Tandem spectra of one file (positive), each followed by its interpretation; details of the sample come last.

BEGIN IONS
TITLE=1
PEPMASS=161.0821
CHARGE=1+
68.0501 303 C4H6N+ loss of C4H3N3
79.0296 106 C4H3N2+ loss of C4H6N2
93.0451 551 C5H5N2+ loss of C3H4N2
95.0607 181 C5H7N2+ loss of C3H2N2
96.0447 217
119.0604 196 C7H7N2+ loss of CH2N2
120.0556 718 C6H6N3+ loss of C2H3N
121.0634 252 C6H7N3+•
134.0711 173 C7H8N3+ loss of HCN
161.0819 999 C8H9N4+ (precursor)
END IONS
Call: Ion formula C8H9N4+; adduct and structure open. RT = 2 s

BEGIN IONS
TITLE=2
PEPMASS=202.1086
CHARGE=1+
120.0555 82 C6H6N3+ loss of C4H6N2
161.0821 999 C8H9N4+ loss of C2H3N
179.0926 472
202.1083 143 C10H12N5+ (precursor)
END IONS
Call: Ion formula C10H12N5+; adduct and structure open. RT = 3 s

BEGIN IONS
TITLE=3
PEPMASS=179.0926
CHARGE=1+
68.0501 61 C4H6N+
95.0608 257 C5H7N2+ loss of C3H4N2O
120.0559 43 C6H6N3+ loss of C2H5NO
137.0821 999 C6H9N4+ loss of C2H2O
161.0816 45 C8H9N4+ loss of H2O
179.0926 168 C8H11N4O+ (precursor)
END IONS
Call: Ion formula C8H11N4O+; adduct and structure open. RT = 3 s

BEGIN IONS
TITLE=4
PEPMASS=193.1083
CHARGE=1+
93.0452 32
95.0608 23
119.0606 20
120.0557 75 C6H6N3+ loss of C3H7NO
121.0635 26
134.0712 26
161.0820 999 C8H9N4+ loss of CH4O
179.0927 148 C8H11N4O+ loss of CH2
193.1082 160 C9H13N4O+ (precursor)
END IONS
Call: C9H13N4O+; most likely C9H12N4O as [M+H]+. No structure assigned. RT = 4 s

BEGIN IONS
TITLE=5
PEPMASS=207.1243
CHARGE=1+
83.0610 211 C4H7N2+
84.0453 60 C4H6NO+
84.9604 25
111.9415 25
124.0870 226 C6H10N3+ loss of C4H5NO
125.0708 27
148.0868 347 C8H10N3+ loss of C2H5NO
165.1134 999 C8H13N4+ loss of C2H2O
166.0974 341 C8H12N3O+ loss of C2H3N
207.1237 357 C10H15N4O+ (precursor)
END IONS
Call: Ion formula C10H15N4O+; adduct and structure open. RT = 184 s

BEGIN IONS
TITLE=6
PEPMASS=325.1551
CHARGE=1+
81.0339 73 C5H5O+
94.0654 96 C6H8N+
120.0446 392 C7H6NO+
148.0396 144 C8H6NO2+
162.0550 105 C9H8NO2+
190.1215 101
204.1021 999 C12H14NO2+
227.0803 255
232.0974 201 C13H14NO3+ loss of C6H7N
325.1563 162 C19H21N2O3+ (precursor)
END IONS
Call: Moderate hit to Oxyphenbutazone, CCCCC1C(=O)N(c2ccccc2)N(c2ccc(O)cc2)C1=O; C19H20N2O3 as [M+H]+. The formula is firmer than the structure. Alternative with the same formula: CCCCc1c(O)n(-c2ccc(O)cc2)n(-c2ccccc2)c1=O. Compound class: Benzenoids / Phenols. RT = 252 s

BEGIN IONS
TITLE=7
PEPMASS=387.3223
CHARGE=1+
70.0658 324 C4H8N+
115.0868 999 C5H11N2O+
116.0709 115 C5H10NO2+
133.0968 37 C5H13N2O2+
141.0661 30
207.9077 23
333.2879 24
351.2996 88 C21H39N2O2+ loss of 2 H2O
369.3113 98 C21H41N2O3+ loss of H2O
387.3218 50 C21H43N2O4+ (precursor)
END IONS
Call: Level 3: C21H42N2O4 | [M+H]+ | 3-hydroxyhexadecanoyl ornithine or isomer | CCCCCCCCCCCCCC(O)CC(=O)NC(CCCN)C(=O)O Ambiguous: (3-hydroxypentadecanoyl)lysine fits too. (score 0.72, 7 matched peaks). RT = 274 s

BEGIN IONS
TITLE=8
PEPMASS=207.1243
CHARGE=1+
83.0608 124 C4H7N2+
84.0450 83 C4H6NO+
115.9643 796
124.0872 227 C6H10N3+ loss of C4H5NO
133.9746 286
148.0866 338 C8H10N3+ loss of C2H5NO
165.1133 999 C8H13N4+ loss of C2H2O
166.0974 443 C8H12N3O+ loss of C2H3N
184.0013 94
207.1237 401 C10H15N4O+ (precursor)
END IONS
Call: Ion formula C10H15N4O+; adduct and structure open. RT = 289 s

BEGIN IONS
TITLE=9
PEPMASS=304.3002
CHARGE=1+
58.0659 200 C3H8N+
84.9939 46
88.1218 39
91.0547 580 C7H7+
92.0908 41
140.0913 44
212.2375 408 C14H30N+ loss of C7H8
213.2470 45
224.2422 41
304.2996 999 C21H38N+ (precursor)
END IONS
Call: Benzododecinium, CCCCCCCCCCCC[N+](C)(C)Cc1ccccc1 or a close isomer (C21H38N, [M]+). Class: Benzene and substituted derivatives. RT = 312 s.
Chance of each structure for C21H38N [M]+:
  Benzododecinium, CCCCCCCCCCCC[N+](C)(C)Cc1ccccc1 (0.94)
  not listed (0.06)

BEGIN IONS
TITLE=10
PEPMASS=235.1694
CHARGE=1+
57.0706 181 C4H9+
94.8567 16
127.8964 17
179.1067 238 C11H15O2+ loss of C4H8
224.9419 17
232.0302 20
235.1691 999 C15H23O2+ (precursor)
END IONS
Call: C15H23O2+; most likely C15H22O2 as [M+H]+. No structure assigned. RT = 318 s.
Chance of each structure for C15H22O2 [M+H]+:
  3,5-Ditert-butyl-4-hydroxybenzaldehyde, CC(C)(C)c1cc(C=O)cc(C(C)(C)C)c1O (0.47)
  3,5-Di-tert-butylsalicylaldehyde, CC(C)(C)c1cc(C=O)c(O)c(C(C)(C)C)c1 (0.06)
  1-(4-butoxyphenyl)pentan-1-one, CCCCOc1ccc(C(=O)CCCC)cc1 (0.05)
  not listed (0.42)

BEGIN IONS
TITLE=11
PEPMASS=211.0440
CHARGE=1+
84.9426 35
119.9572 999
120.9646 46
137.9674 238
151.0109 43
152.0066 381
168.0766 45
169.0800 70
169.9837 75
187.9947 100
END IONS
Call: Not annotated. RT = 369 s

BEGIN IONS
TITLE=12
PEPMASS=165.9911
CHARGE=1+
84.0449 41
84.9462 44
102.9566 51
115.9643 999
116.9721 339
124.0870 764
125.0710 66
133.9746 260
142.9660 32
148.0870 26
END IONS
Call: Not annotated. RT = 391 s

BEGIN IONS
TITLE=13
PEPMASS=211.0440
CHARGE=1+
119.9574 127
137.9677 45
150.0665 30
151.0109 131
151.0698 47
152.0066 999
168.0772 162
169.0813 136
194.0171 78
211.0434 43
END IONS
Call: No annotation. RT = 445 s

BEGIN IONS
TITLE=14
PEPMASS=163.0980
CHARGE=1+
54.0346 206 C3H4N+
81.0452 137 C4H5N2+ loss of C4H6N2
95.0616 46
105.0342 48
121.0765 45 C7H9N2+ loss of CH2N2
122.0713 347 C6H8N3+ loss of C2H3N
123.0792 90 C6H9N3+•
136.0869 163 C7H10N3+ loss of HCN
140.0822 38
163.0978 999 C8H11N4+ (precursor)
END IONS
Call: Ion formula C8H11N4+; adduct and structure open. RT = 474 s

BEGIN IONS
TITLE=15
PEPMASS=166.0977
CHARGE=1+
83.0612 20
84.0449 152 C4H6NO+ loss of C4H6N2
115.9643 38
124.0871 999 C6H10N3+ loss of C2H2O
125.0710 91 C6H9N2O+ loss of C2H3N
125.0820 28
148.0867 52 C8H10N3+ loss of H2O
166.0973 549 C8H12N3O+ (precursor)
END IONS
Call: C8H12N3O+; most likely C8H11N3O as [M+H]+. No structure assigned. Class: Organonitrogen compounds. RT = 487 s.
Chance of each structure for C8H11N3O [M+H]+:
  N-(2,5-dimethylpyrimidin-4-yl)acetamide, CC(=O)Nc1nc(C)ncc1C (in silico) (0.08)
  N-(2,6-dimethylpyrimidin-4-yl)acetamide, CC(=O)Nc1cc(C)nc(C)n1 (in silico) (0.06)
  N-(4,6-dimethylpyrimidin-2-yl)acetamide, CC(=O)Nc1nc(C)cc(C)n1 (0.06)
  not listed (0.80)

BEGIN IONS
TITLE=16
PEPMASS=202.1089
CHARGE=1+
67.0880 36
76.8811 77
120.0562 162 C6H6N3+ loss of C4H6N2
121.0636 63
134.0715 64 C7H8N3+ loss of C3H4N2
161.0822 999 C8H9N4+ loss of C2H3N
162.0911 48
162.8121 34
179.0933 74
202.1097 276 C10H12N5+ (precursor)
END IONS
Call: Ion formula C10H12N5+; adduct and structure open. RT = 493 s

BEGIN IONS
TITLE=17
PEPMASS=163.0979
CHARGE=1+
54.0347 187 C3H4N+
81.0452 162 C4H5N2+ loss of C4H6N2
95.0609 48 C5H7N2+ loss of C3H4N2
97.0764 74 C5H9N2+ loss of C3H2N2
122.0715 482 C6H8N3+ loss of C2H3N
123.0795 37
130.1072 34
136.0869 273 C7H10N3+ loss of HCN
140.0818 54
163.0976 999 C8H11N4+ (precursor)
END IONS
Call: Ion formula C8H11N4+; adduct and structure open. RT = 511 s

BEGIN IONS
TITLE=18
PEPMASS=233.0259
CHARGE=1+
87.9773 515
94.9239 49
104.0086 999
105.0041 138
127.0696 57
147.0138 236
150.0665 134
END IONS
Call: Unassigned. RT = 550 s

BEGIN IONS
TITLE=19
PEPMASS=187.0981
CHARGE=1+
105.0451 91 C6H5N2+ loss of C4H6N2
119.0603 81 C7H7N2+ loss of C3H4N2
146.0588 105 C7H6N4+•
146.0715 280 C8H8N3+ loss of C2H3N
147.0675 34 C7H7N4+ loss of C3H4
147.0792 131 C8H9N3+•
159.0069 34
159.0221 42
160.0861 110
187.0982 999 C10H11N4+ (precursor)
END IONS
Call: Ion formula C10H11N4+; adduct and structure open. RT = 601 s

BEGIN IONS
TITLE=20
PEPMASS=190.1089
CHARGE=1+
80.0500 226 C5H6N+
108.0561 175 C5H6N3+ loss of C4H6N2
110.0715 133 C5H8N3+ loss of C4H4N2
124.0871 135 C6H10N3+ loss of C3H2N2
148.0867 149 C8H10N3+ loss of CH2N2
149.0820 655 C7H9N4+ loss of C2H3N
150.0899 379 C7H10N4+•
163.0975 202 C8H11N4+ loss of HCN
173.0820 161 C9H9N4+ loss of NH3
190.1082 999 C9H12N5+ (precursor)
END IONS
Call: Ion formula C9H12N5+; adduct and structure open. RT = 601 s

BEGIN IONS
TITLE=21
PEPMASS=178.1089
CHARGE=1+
95.0608 175 C5H7N2+ loss of C3H5N3
96.0561 76 C4H6N3+ loss of C4H6N2
110.0716 352 C5H8N3+ loss of C3H4N2
112.0872 89 C5H10N3+ loss of C3H2N2
136.0870 517 C7H10N3+ loss of CH2N2
137.0821 602 C6H9N4+ loss of C2H3N
138.0895 69 C6H10N4+•
151.0971 83
161.0819 155 C8H9N4+ loss of NH3
178.1083 999 C8H12N5+ (precursor)
END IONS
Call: Ion formula C8H12N5+; adduct and structure open. RT = 601 s

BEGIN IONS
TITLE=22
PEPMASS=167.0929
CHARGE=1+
59.0611 33
109.0763 78 C6H9N2+ loss of CH2N2O
110.0842 28
111.0918 30
112.0872 26
124.0871 36
125.0823 999 C5H9N4+ loss of C2H2O
126.1029 36
150.1025 199
167.0924 132 C7H11N4O+ (precursor)
END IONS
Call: C7H11N4O+; most likely C7H10N4O as [M+H]+. No structure assigned. Class: Organonitrogen compounds. RT = 601 s.
Chance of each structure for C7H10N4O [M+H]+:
  CC(=O)Nc1nc(C)nc(C)n1 (in silico) (0.06)
  CC(=O)Nc1nnc(C)c(C)n1 (in silico) (0.05)
  N-[6-(methylamino)pyrimidin-4-yl]acetamide, CNc1cc(NC(C)=O)ncn1 (0.04)
  not listed (0.85)

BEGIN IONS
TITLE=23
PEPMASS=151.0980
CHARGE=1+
68.0501 75 C4H6N+ loss of C3H5N3
69.0454 64 C3H5N2+ loss of C4H6N2
83.0609 58 C4H7N2+ loss of C3H4N2
84.0562 49 C3H6N3+ loss of C4H5N
109.0764 65 C6H9N2+ loss of CH2N2
110.0716 380 C5H8N3+ loss of C2H3N
111.0794 906
124.0871 127 C6H10N3+ loss of HCN
134.0713 78 C7H8N3+ loss of NH3
151.0976 999 C7H11N4+ (precursor)
END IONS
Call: Ion formula C7H11N4+; adduct and structure open. RT = 602 s

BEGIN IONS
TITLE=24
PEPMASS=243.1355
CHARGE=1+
120.0559 56 C6H6N3+
161.0821 838 C8H9N4+ loss of C4H6N2
163.0975 44 C8H11N4+ loss of C4H4N2
179.0927 237
202.1085 999 C10H12N5+ loss of C2H3N
203.1165 45
216.1253 46 C11H14N5+ loss of HCN
220.1191 532
226.1090 55 C12H12N5+ loss of NH3
243.1356 415 C12H15N6+ (precursor)
END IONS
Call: Ion formula C12H15N6+; adduct and structure open. Another ion of the same compound would help confirm this. RT = 602 s

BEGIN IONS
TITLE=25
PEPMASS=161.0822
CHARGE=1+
68.0501 166 C4H6N+ loss of C4H3N3
79.0297 141 C4H3N2+ loss of C4H6N2
93.0452 305 C5H5N2+ loss of C3H4N2
95.0608 88 C5H7N2+ loss of C3H2N2
96.0448 96
119.0605 90 C7H7N2+ loss of CH2N2
120.0558 515 C6H6N3+ loss of C2H3N
121.0637 290 C6H7N3+•
134.0713 194 C7H8N3+ loss of HCN
161.0821 999 C8H9N4+ (precursor)
END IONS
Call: Ion formula C8H9N4+; adduct and structure open. RT = 602 s

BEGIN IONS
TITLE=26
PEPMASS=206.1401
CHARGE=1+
98.0719 123 C4H8N3+
112.0874 163 C5H10N3+ loss of C5H6N2
124.0866 147 C6H10N3+ loss of C4H6N2
148.0867 175 C8H10N3+ loss of C2H6N2
163.0978 123 C8H11N4+ loss of C2H5N
164.0932 206 C7H10N5+ loss of C3H6
164.1183 131 C9H14N3+ loss of CH2N2
165.1129 169 C8H13N4+ loss of C2H3N
189.1133 376 C10H13N4+ loss of NH3
206.1401 999 C10H16N5+ (precursor)
END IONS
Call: Ion formula C10H16N5+; adduct and structure open. RT = 603 s

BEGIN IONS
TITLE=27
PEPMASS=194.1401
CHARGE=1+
95.0608 97 C5H7N2+ loss of C4H9N3
97.0764 85 C5H9N2+ loss of C4H7N3
110.0718 135 C5H8N3+ loss of C4H8N2
111.0917 185 C6H11N2+ loss of C3H5N3
112.0872 316 C5H10N3+ loss of C4H6N2
136.0870 450 C7H10N3+ loss of C2H6N2
152.1182 110 C8H14N3+ loss of CH2N2
153.1132 411 C7H13N4+ loss of C2H3N
177.1136 603
194.1401 999 C9H16N5+ (precursor)
END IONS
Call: Ion formula C9H16N5+; adduct and structure open. RT = 603 s

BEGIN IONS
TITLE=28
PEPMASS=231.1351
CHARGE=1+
110.0720 125 C5H8N3+
112.0875 142 C5H10N3+
122.0721 146 C6H8N3+
148.0877 156 C8H10N3+ loss of C3H5N3
149.0824 279 C7H9N4+ loss of C4H6N2
151.0982 121 C7H11N4+ loss of C4H4N2
190.1085 233 C9H12N5+ loss of C2H3N
191.1155 240
214.1097 156 C11H12N5+ loss of NH3
231.1358 999 C11H15N6+ (precursor)
END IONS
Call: Ion formula C11H15N6+; adduct and structure open. Another ion of the same compound would help confirm this. RT = 604 s

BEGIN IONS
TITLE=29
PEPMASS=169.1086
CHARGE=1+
84.0562 358 C3H6N3+ loss of C4H7NO
85.0766 301 C4H9N2+ loss of C3H4N2O
110.0716 391 C5H8N3+ loss of C2H5NO
111.0919 731 C6H11N2+ loss of CH2N2O
112.0870 180 C5H10N3+ loss of C2H3NO
127.0981 275 C5H11N4+ loss of C2H2O
128.1185 301
152.0816 197 C7H10N3O+ loss of NH3
152.1179 281
169.1088 999 C7H13N4O+ (precursor)
END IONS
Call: Ion formula C7H13N4O+; adduct and structure open. RT = 615 s

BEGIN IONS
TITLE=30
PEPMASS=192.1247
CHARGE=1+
60.0564 171
109.0764 145 C6H9N2+ loss of C3H5N3
110.0716 372 C5H8N3+ loss of C4H6N2
112.0872 113 C5H10N3+ loss of C4H4N2
133.0761 198 C8H9N2+ loss of CH5N3
150.1026 162 C8H12N3+ loss of CH2N2
151.0977 232 C7H11N4+ loss of C2H3N
152.1056 115 C7H12N4+•
175.0978 221 C9H11N4+ loss of NH3
192.1243 999 C9H14N5+ (precursor)
END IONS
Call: Ion formula C9H14N5+; adduct and structure open. RT = 616 s

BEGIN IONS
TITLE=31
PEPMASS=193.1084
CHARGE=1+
120.0557 52 C6H6N3+ loss of C3H7NO
121.0638 32
122.8408 25
161.0821 999 C8H9N4+ loss of CH4O
179.0923 150 C8H11N4O+ loss of CH2
190.8209 27
193.1086 182 C9H13N4O+ (precursor)
END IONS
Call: C9H13N4O+; most likely C9H12N4O as [M+H]+. No structure assigned. RT = 646 s

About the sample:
Instrument: Q Exactive
This injection: method: C18 reverse phase, ESI positive, Q Exactive; run type: blank
Project: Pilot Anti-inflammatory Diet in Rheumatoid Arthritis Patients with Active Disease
Tags: rheumatoid arthritis, diet
